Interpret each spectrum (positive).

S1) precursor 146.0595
strong (>30%): 91.054 [C7H7+ (C2HNO lost)] 117.056 [C8H7N+•] 118.065 [C8H8N+ (CO lost)]
medium (5-30%): 103.053 [C8H7+ (HNCO lost)] 119.066 90.046
weak (<5%): 105.070 89.040 92.058 146.057 128.046
Ion formula C9H8NO+; adduct and structure open. tR 3.4 min.

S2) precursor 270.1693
strong (>30%): 133.100 93.070 [C7H9+ (C7H15NO4 lost)] 135.116 [C10H15+ (C4H9NO4 lost)] 107.085 [C8H11+ (C6H13NO4 lost)] 153.127 [C10H17O+ (C4H7NO3 lost)] 149.132 [C11H17+ (C3H7NO4 lost)] 177.126 [C12H17O+ (C2H7NO3 lost)] 151.111 [C10H15O+ (C4H9NO3 lost)] 91.054 [C7H7+ (C7H17NO4 lost)] 79.054 [C6H7+ (C8H17NO4 lost)] 105.069 [C8H9+ (C6H15NO4 lost)] 97.064 [C6H9O+ (C8H15NO3 lost)] 131.085 [C10H11+ (C4H13NO4 lost)]
medium (5-30%): 159.116 [C12H15+ (C2H9NO4 lost)] 117.069 [C9H9+ (C5H15NO4 lost)] 83.049 [C5H7O+ (C9H17NO3 lost)] 81.070 [C6H9+ (C8H15NO4 lost)] 109.064 [C7H9O+ (C7H15NO3 lost)]
Ion formula C14H24NO4+; adduct and structure open. tR 3.7 min.

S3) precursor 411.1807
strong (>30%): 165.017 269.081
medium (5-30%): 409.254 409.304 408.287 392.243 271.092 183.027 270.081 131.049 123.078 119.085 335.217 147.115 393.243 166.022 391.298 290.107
No confident match or formula. tR 4.7 min.

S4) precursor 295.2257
strong (>30%): 135.116 [C10H15+ (C8H16O3 lost)] 93.070 [C7H9+] 166.122 107.085 [C8H11+ (C10H20O3 lost)] 95.085 [C7H11+] 121.101 [C9H13+ (C9H18O3 lost)] 105.069 [C8H9+ (C10H22O3 lost)] 81.069 [C6H9+] 109.100 [C8H13+ (C10H18O3 lost)] 145.101 [C11H13+ (C7H18O3 lost)] 119.085 [C9H11+ (C9H20O3 lost)] 79.055 [C6H7+] 133.100 91.054 [C7H7+] 276.195 147.117 [C11H15+ (C7H16O3 lost)] 159.116 [C12H15+ (C6H16O3 lost)] 149.131 [C11H17+ (C7H14O3 lost)]
Ion formula C18H31O3+; adduct and structure open. tR 5.1 min.

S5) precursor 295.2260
strong (>30%): 107.085 [C8H11+ (C10H20O3 lost)] 95.085 [C7H11+] 93.070 [C7H9+] 151.111 [C10H15O+ (C8H16O2 lost)] 79.054 [C6H7+] 81.070 [C6H9+] 277.215 [C18H29O2+ (H2O lost)] 91.054 [C7H7+] 119.084 [C9H11+ (C9H20O3 lost)] 109.101 [C8H13+ (C10H18O3 lost)] 163.111 [C11H15O+ (C7H16O2 lost)] 105.070 [C8H9+ (C10H22O3 lost)] 133.100 83.085 [C6H11+] 147.115 [C11H15+ (C7H16O3 lost)] 135.116 [C10H15+ (C8H16O3 lost)] 125.096 [C8H13O+ (C10H18O2 lost)] 121.099
Ion formula C18H31O3+; adduct and structure open. tR 5.8 min.

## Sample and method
Species: Mus musculus
Instrument: maXis
Preparation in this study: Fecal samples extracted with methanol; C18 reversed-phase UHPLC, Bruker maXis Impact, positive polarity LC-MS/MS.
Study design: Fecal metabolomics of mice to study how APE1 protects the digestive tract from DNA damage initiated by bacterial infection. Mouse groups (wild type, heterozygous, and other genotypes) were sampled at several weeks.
Material: feces
Method: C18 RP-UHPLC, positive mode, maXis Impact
Extract: methanol
Project: SEED Mouse Fecal
Tags: mouse, fecal, SEED
Accession: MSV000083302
